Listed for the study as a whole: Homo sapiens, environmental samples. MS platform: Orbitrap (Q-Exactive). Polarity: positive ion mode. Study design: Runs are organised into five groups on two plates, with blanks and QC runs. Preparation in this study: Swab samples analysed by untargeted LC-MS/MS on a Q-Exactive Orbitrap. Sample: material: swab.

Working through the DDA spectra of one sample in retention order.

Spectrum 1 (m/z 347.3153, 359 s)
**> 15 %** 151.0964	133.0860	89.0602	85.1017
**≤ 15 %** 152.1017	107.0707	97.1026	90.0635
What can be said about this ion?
Composition C20H43O4+; not identified further. (p = 1.00).
Fragment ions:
151.0964 = C6H15O4+
107.0707 = C4H11O3+
85.1017 = C6H13+

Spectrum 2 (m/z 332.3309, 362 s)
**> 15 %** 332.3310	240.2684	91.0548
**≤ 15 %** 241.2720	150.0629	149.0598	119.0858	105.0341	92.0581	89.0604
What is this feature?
Composition C23H42N+; not identified further. (p = 1.00).
Fragment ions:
332.3310 = C23H42N+ (precursor)
240.2684 = C16H34N+ loss of C7H8
119.0858 = C9H11+
91.0548 = C7H7+

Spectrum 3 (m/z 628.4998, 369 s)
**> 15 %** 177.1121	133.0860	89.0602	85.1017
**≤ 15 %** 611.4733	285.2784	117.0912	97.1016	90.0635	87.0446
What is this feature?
Composition C32H70NO10+; not identified further. (p = 0.99).
Fragment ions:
611.4733 = C32H67O10+ loss of NH3
285.2784 = C18H37O2+
117.0912 = C6H13O2+
97.1016 = C7H13+
89.0602 = C4H9O2+
87.0446 = C4H7O2+
85.1017 = C6H13+

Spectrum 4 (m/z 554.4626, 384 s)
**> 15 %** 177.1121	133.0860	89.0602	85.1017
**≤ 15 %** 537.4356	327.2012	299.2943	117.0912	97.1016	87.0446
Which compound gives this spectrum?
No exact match. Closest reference: Polidocanol, CCCCCCCCCCCCOCCOCCOCCOCCOCCOCCOCCOCCOCCO ([M+NH4]+ 600.4681), shifted by -46.0055 (-CH2O2). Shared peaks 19, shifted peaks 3. So [M+NH4]+ of C29H60O8. The formula is firmer than the structure.
Fragment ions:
537.4356 = C29H61O8+ loss of NH3
327.2012 = C14H31O8+
117.0912 = C6H13O2+
97.1016 = C7H13+
87.0446 = C4H7O2+
85.1017 = C6H13+

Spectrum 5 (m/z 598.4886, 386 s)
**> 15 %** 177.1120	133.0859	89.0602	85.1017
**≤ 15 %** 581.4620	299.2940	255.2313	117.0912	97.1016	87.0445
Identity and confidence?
Composition C31H68NO9+; not identified further. (p = 1.00).
Fragment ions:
581.4620 = C31H65O9+ loss of NH3
299.2940 = C19H39O2+
255.2313 = C16H31O2+
117.0912 = C6H13O2+
97.1016 = C7H13+
87.0445 = C4H7O2+
85.1017 = C6H13+

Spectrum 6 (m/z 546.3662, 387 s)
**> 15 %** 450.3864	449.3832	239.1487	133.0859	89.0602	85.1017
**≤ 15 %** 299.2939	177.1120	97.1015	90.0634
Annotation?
C25H56NO9S+; most likely C25H52O9S as [M+NH4]+. No structure assigned. (p = 0.93).
Possible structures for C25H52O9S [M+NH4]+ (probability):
CCCCCCCCCCCCCCCOCCOCCOCCOCCOCCOS(=O)(=O)O (0.47)
something else (0.53)
Fragment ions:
449.3832 = C25H53O6+ loss of H3NO3S
299.2939 = C19H39O2+
239.1487 = C10H23O6+
97.1015 = C7H13+
89.0602 = C4H9O2+
85.1017 = C6H13+

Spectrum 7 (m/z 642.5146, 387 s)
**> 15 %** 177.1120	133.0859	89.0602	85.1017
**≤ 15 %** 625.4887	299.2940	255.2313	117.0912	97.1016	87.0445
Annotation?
Composition C33H72NO10+; not identified further. (p = 0.99).
Fragment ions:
625.4887 = C33H69O10+ loss of NH3
299.2940 = C19H39O2+
255.2313 = C16H31O2+
117.0912 = C6H13O2+
97.1016 = C7H13+
89.0602 = C4H9O2+
87.0445 = C4H7O2+
85.1017 = C6H13+

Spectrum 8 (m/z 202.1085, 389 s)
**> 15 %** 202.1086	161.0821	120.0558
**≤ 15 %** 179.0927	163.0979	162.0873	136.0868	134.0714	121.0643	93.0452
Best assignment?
Composition C10H12N5+; not identified further. (p = 0.99).
Fragment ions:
202.1086 = C10H12N5+ (precursor)
163.0979 = C8H11N4+ loss of C2HN
161.0821 = C8H9N4+ loss of C2H3N
136.0868 = C7H10N3+ loss of C3H2N2
134.0714 = C7H8N3+ loss of C3H4N2
120.0558 = C6H6N3+ loss of C4H6N2
93.0452 = C5H5N2+

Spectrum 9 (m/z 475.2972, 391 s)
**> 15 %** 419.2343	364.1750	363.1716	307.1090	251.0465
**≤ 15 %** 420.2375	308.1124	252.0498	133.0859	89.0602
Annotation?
C28H44O4P+; most likely C28H43O4P as [M+H]+. No structure assigned. (p = 0.90).
Possible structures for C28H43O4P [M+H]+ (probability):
bis(2,4-ditert-butylphenyl) hydrogen phosphate, CC(C)(C)c1ccc(OP(=O)(O)Oc2ccc(C(C)(C)C)cc2C(C)(C)C)c(C(C)(C)C)c1 (0.30)
bis(2,6-ditert-butylphenyl) hydrogen phosphate, CC(C)(C)c1cccc(C(C)(C)C)c1OP(=O)(O)Oc1c(C(C)(C)C)cccc1C(C)(C)C (0.07)
CC(C)(C)CC(C)(C)c1ccc(OP(=O)(O)Oc2ccc(C(C)(C)CC(C)(C)C)cc2)cc1 (0.04)
bis(3,5-ditert-butylphenyl) hydrogen phosphate, CC(C)(C)c1cc(OP(=O)(O)Oc2cc(C(C)(C)C)cc(C(C)(C)C)c2)cc(C(C)(C)C)c1 (0.03)
something else (0.56)
Fragment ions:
419.2343 = C24H36O4P+ loss of C4H8
363.1716 = C20H28O4P+
307.1090 = C16H20O4P+
251.0465 = C12H12O4P+

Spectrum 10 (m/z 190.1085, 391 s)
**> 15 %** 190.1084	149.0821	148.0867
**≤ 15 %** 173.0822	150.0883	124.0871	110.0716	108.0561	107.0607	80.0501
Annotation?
Composition C9H12N5+; not identified further. (p = 0.97).
Fragment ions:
190.1084 = C9H12N5+ (precursor)
173.0822 = C9H9N4+ loss of NH3
149.0821 = C7H9N4+ loss of C2H3N
148.0867 = C8H10N3+ loss of CH2N2
124.0871 = C6H10N3+ loss of C3H2N2
110.0716 = C5H8N3+ loss of C4H4N2
108.0561 = C5H6N3+ loss of C4H6N2
107.0607 = C6H7N2+ loss of C3H5N3
80.0501 = C5H6N+

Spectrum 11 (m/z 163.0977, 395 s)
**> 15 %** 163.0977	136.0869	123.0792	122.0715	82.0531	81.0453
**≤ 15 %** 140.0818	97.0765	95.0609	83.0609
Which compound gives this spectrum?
Composition C8H11N4+; not identified further. (p = 1.00).
Fragment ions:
163.0977 = C8H11N4+ (precursor)
136.0869 = C7H10N3+ loss of HCN
123.0792 = C6H9N3+•
122.0715 = C6H8N3+ loss of C2H3N
97.0765 = C5H9N2+ loss of C3H2N2
95.0609 = C5H7N2+ loss of C3H4N2
83.0609 = C4H7N2+ loss of C4H4N2
81.0453 = C4H5N2+ loss of C4H6N2

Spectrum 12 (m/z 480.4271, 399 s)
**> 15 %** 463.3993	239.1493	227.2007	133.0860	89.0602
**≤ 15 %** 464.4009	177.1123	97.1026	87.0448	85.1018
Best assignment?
C26H58NO6+; most likely C26H54O6 as [M+NH4]+. No structure assigned. (p = 0.95).
Possible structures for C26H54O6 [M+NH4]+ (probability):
2-[2-[2-[2-(2-hexadecoxyethoxy)ethoxy]ethoxy]ethoxy]ethanol, CCCCCCCCCCCCCCCCOCCOCCOCCOCCOCCO (0.48)
something else (0.52)
Fragment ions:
463.3993 = C26H55O6+ loss of NH3
239.1493 = C10H23O6+
227.2007 = C14H27O2+
87.0448 = C4H7O2+
85.1018 = C6H13+

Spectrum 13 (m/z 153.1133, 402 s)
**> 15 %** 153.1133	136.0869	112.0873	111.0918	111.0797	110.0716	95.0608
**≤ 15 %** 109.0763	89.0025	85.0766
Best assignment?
Composition C7H13N4+; not identified further. (p = 1.00).
Fragment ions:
153.1133 = C7H13N4+ (precursor)
136.0869 = C7H10N3+ loss of NH3
112.0873 = C5H10N3+ loss of C2H3N
111.0918 = C6H11N2+ loss of CH2N2
110.0716 = C5H8N3+ loss of C2H5N
109.0763 = C6H9N2+ loss of CH4N2
95.0608 = C5H7N2+ loss of C2H6N2
85.0766 = C4H9N2+ loss of C3H4N2

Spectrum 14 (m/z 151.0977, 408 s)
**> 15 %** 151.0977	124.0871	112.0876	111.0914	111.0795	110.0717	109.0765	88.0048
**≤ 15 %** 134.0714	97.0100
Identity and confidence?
Composition C7H11N4+; not identified further. (p = 0.99).
Fragment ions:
151.0977 = C7H11N4+ (precursor)
134.0714 = C7H8N3+ loss of NH3
124.0871 = C6H10N3+ loss of HCN
112.0876 = C5H10N3+ loss of C2HN
111.0914 = C6H11N2+ loss of CN2
110.0717 = C5H8N3+ loss of C2H3N
109.0765 = C6H9N2+ loss of CH2N2

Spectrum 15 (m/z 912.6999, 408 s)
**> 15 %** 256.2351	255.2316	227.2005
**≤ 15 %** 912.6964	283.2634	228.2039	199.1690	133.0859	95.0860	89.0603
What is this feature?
Unassigned.

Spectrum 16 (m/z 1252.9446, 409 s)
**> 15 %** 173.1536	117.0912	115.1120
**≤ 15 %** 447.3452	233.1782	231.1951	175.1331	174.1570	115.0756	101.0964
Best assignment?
No annotation.

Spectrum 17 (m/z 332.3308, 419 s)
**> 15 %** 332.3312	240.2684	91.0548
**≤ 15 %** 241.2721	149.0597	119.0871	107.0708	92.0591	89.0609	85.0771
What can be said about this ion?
Composition C23H42N+; not identified further. (p = 1.00).
Fragment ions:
332.3312 = C23H42N+ (precursor)
240.2684 = C16H34N+ loss of C7H8
91.0548 = C7H7+

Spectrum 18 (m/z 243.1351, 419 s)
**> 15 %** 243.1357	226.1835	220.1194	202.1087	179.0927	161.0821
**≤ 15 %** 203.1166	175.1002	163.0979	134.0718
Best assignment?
Composition C12H15N6+; not identified further. This ion alone may not settle the call. (p = 0.97).
Fragment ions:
243.1357 = C12H15N6+ (precursor)
203.1166 = C10H13N5+•
202.1087 = C10H12N5+ loss of C2H3N
163.0979 = C8H11N4+ loss of C4H4N2
161.0821 = C8H9N4+ loss of C4H6N2
134.0718 = C7H8N3+

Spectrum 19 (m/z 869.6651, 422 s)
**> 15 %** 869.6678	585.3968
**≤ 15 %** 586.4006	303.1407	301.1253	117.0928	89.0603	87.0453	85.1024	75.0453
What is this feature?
No annotation.

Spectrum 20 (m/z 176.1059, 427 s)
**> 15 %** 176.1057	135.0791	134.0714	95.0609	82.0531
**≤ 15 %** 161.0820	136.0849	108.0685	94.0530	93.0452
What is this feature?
No confident match or formula.

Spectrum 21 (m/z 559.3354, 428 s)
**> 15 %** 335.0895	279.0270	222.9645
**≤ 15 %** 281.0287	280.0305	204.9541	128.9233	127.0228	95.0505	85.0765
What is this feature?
Unassigned.

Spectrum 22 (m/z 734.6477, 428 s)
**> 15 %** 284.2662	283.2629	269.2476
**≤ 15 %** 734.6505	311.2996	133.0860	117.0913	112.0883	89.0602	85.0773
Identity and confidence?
No confident match or formula.

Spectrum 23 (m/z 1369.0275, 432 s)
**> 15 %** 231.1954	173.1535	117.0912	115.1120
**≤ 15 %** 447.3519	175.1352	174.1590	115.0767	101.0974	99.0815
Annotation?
Unknown.

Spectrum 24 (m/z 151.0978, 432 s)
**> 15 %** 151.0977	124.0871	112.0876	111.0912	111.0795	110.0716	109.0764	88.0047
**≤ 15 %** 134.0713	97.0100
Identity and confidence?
Composition C7H11N4+; not identified further. (p = 0.99).
Fragment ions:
151.0977 = C7H11N4+ (precursor)
134.0713 = C7H8N3+ loss of NH3
124.0871 = C6H10N3+ loss of HCN
112.0876 = C5H10N3+ loss of C2HN
111.0912 = C6H11N2+ loss of CN2
110.0716 = C5H8N3+ loss of C2H3N
109.0764 = C6H9N2+ loss of CH2N2

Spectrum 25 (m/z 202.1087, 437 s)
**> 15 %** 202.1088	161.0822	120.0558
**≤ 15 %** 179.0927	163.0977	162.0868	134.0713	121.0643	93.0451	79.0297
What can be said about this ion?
Composition C10H12N5+; not identified further. (p = 0.99).
Fragment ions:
202.1088 = C10H12N5+ (precursor)
161.0822 = C8H9N4+ loss of C2H3N
134.0713 = C7H8N3+ loss of C3H4N2
120.0558 = C6H6N3+ loss of C4H6N2
93.0451 = C5H5N2+

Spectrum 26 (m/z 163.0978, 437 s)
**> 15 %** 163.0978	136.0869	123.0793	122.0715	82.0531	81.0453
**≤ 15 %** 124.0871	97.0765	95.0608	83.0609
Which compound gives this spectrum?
Composition C8H11N4+; not identified further. (p = 1.00).
Fragment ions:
163.0978 = C8H11N4+ (precursor)
136.0869 = C7H10N3+ loss of HCN
124.0871 = C6H10N3+ loss of C2HN
123.0793 = C6H9N3+•
122.0715 = C6H8N3+ loss of C2H3N
97.0765 = C5H9N2+ loss of C3H2N2
95.0608 = C5H7N2+ loss of C3H4N2
83.0609 = C4H7N2+ loss of C4H4N2
81.0453 = C4H5N2+ loss of C4H6N2

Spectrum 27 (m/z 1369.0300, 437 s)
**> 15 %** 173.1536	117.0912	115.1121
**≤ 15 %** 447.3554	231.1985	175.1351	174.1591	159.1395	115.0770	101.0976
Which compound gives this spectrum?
Not annotated.

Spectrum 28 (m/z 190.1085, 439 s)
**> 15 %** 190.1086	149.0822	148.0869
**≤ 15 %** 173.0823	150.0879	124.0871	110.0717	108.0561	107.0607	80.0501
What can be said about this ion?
Composition C9H12N5+; not identified further. (p = 0.97).
Fragment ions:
190.1086 = C9H12N5+ (precursor)
173.0823 = C9H9N4+ loss of NH3
149.0822 = C7H9N4+ loss of C2H3N
148.0869 = C8H10N3+ loss of CH2N2
124.0871 = C6H10N3+ loss of C3H2N2
110.0717 = C5H8N3+ loss of C4H4N2
108.0561 = C5H6N3+ loss of C4H6N2
107.0607 = C6H7N2+ loss of C3H5N3
80.0501 = C5H6N+

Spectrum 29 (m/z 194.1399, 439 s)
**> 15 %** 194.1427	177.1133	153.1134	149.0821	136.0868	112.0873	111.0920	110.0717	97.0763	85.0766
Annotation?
Unknown.

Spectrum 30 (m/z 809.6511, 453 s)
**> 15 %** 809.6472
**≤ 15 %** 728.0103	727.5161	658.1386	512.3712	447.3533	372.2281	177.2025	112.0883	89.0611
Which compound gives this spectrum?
Unknown.

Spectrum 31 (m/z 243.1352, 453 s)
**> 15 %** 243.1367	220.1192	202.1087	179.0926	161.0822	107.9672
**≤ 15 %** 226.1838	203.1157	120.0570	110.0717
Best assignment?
Composition C12H15N6+; not identified further. This ion alone may not settle the call. (p = 0.97).
Fragment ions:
243.1367 = C12H15N6+ (precursor)
203.1157 = C10H13N5+•
202.1087 = C10H12N5+ loss of C2H3N
161.0822 = C8H9N4+ loss of C4H6N2
110.0717 = C5H8N3+

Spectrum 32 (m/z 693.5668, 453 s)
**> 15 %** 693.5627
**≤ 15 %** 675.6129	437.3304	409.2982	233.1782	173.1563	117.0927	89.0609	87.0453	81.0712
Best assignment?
Unknown.

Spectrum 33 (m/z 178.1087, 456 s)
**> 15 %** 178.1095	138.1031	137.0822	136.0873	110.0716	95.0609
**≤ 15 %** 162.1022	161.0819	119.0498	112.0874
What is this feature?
Composition C8H12N5+; not identified further. (p = 1.00).
Fragment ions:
178.1095 = C8H12N5+ (precursor)
161.0819 = C8H9N4+ loss of NH3
138.1031 = C7H12N3+ loss of CN2
137.0822 = C6H9N4+ loss of C2H3N
136.0873 = C7H10N3+ loss of CH2N2
112.0874 = C5H10N3+ loss of C3H2N2
110.0716 = C5H8N3+ loss of C3H4N2
95.0609 = C5H7N2+ loss of C3H5N3

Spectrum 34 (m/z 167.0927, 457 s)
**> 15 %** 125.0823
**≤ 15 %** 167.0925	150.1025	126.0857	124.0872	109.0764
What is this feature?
C7H11N4O+; most likely C7H10N4O as [M+H]+. No structure assigned. (p = 0.95).
Possible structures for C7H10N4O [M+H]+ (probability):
CC(=O)Nc1nc(C)nc(C)n1 (in silico) (0.06)
CC(=O)Nc1nnc(C)c(C)n1 (in silico) (0.05)
N-[6-(methylamino)pyrimidin-4-yl]acetamide, CNc1cc(NC(C)=O)ncn1 (0.04)
something else (0.85)
Fragment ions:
167.0925 = C7H11N4O+ (precursor)
125.0823 = C5H9N4+ loss of C2H2O
124.0872 = C6H10N3+ loss of HNCO

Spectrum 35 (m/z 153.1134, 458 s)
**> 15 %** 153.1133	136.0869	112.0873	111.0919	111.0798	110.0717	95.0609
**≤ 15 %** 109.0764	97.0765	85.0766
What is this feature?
Composition C7H13N4+; not identified further. (p = 1.00).
Fragment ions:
153.1133 = C7H13N4+ (precursor)
136.0869 = C7H10N3+ loss of NH3
112.0873 = C5H10N3+ loss of C2H3N
111.0919 = C6H11N2+ loss of CH2N2
110.0717 = C5H8N3+ loss of C2H5N
109.0764 = C6H9N2+ loss of CH4N2
97.0765 = C5H9N2+ loss of C2H4N2
95.0609 = C5H7N2+ loss of C2H6N2
85.0766 = C4H9N2+ loss of C3H4N2

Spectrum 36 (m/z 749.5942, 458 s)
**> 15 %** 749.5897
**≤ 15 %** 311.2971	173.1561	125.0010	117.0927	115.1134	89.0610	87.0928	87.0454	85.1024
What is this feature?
Not annotated.

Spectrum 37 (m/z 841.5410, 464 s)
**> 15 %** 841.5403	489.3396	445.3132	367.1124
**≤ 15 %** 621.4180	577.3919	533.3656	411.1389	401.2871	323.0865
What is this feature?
Not annotated.

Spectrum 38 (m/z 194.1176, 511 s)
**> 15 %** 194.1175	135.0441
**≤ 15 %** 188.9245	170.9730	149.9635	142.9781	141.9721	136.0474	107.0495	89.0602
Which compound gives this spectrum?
Composition C11H16NO2+; not identified further. (p = 0.99).
Fragment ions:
194.1175 = C11H16NO2+ (precursor)
135.0441 = C8H7O2+ loss of C3H9N
107.0495 = C7H7O+ loss of C4H9NO
